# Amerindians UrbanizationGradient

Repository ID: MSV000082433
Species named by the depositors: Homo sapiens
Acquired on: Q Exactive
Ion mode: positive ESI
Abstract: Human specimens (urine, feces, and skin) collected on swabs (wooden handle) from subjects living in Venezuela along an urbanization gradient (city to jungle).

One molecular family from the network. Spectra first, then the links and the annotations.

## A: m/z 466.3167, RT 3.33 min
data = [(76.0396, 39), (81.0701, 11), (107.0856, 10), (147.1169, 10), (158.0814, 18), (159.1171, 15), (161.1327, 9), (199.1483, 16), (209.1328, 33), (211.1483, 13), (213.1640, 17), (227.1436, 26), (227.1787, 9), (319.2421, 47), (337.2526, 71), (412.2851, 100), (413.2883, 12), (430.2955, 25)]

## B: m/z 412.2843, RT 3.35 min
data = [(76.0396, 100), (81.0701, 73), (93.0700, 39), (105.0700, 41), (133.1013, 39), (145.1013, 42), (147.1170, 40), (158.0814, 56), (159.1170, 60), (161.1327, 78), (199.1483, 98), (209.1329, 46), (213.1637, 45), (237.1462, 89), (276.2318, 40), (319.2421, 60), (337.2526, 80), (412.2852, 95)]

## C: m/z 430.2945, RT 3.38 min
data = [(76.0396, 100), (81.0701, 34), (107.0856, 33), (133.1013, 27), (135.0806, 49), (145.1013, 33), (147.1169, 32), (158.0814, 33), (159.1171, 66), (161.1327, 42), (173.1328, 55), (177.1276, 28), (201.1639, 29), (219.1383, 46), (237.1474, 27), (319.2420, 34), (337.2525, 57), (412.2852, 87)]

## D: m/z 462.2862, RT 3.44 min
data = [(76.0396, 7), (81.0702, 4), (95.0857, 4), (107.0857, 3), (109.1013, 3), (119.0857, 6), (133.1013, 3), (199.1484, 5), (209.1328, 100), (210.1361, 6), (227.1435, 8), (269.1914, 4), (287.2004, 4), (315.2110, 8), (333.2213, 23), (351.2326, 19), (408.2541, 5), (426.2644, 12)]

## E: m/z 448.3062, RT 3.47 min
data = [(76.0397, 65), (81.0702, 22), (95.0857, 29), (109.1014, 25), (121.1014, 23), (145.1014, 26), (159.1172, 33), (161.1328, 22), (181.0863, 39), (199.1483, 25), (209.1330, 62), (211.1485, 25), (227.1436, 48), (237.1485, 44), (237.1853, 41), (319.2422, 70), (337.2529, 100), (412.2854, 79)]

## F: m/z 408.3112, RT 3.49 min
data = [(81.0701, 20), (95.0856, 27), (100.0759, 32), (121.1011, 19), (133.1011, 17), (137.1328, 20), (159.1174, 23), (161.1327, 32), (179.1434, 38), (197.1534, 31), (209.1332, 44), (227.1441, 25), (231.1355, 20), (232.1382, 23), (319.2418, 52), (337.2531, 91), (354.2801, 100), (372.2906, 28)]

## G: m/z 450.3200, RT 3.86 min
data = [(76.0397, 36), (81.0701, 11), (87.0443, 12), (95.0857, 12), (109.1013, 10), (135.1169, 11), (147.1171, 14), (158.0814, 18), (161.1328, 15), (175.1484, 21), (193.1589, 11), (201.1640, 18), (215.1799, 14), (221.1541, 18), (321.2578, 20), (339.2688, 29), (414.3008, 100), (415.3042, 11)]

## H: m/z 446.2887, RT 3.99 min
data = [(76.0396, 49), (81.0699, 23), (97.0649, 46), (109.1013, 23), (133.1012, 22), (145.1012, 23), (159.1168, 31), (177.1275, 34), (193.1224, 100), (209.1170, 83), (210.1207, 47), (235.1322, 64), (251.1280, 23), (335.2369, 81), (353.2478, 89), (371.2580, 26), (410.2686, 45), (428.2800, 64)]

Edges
A vs E: delta m/z 18.0105, +H2O
A vs F: delta m/z 58.0055, +C2H2O2
A vs D: delta m/z 4.0305, +H4
E vs B: delta m/z 36.0219, +H4O2
G vs E: delta m/z 2.0138, +H2
E vs C: delta m/z 18.0117, +H2O
H vs C: delta m/z 15.9942, +O

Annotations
A: C26H43NO6, seen as [M+H]+. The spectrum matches glycocholic acid, CC(CCC(=O)NCC(=O)O)C1CCC2C3C(O)CC4CC(O)CCC4(C)C3CC(O)C12C (MSI level 2).
E: Fragments: 412.2854 C26H38NO3+, 337.2529 C24H33O+, 319.2422 C24H31+, 76.0397 C2H6NO2+. Composition C26H42NO5+; not identified further. Class: Steroids and steroid derivatives.
F: C24H42NO4+; most likely C24H41NO4 as [M+H]+. No structure assigned. Class: Steroids and steroid derivatives.
D: C26H40NO6+; most likely C26H39NO6 as [M+H]+. No structure assigned.
B: Composition C26H38NO3+; not identified further.
G: Neutral formula C26H43NO5 ([M+H]+); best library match Glycoursodeoxycholic acid, SMILES CC(CCC(=O)NCC(=O)O)C1CCC2C3C(O)CC4CC(O)CCC4(C)C3CCC12C. The isomer glycodeoxycholic acid (CC(CCC(=O)NCC(=O)O)C1CCC2C3CCC4CC(O)CCC4(C)C3CC(O)C12C) fits about as well.
C: Composition C26H40NO4+; not identified further. Class: Steroids and steroid derivatives.
H: Peaks explained: 353.2478 C24H33O2+, 193.1224 C12H17O2+. Composition C26H40NO5+; not identified further.
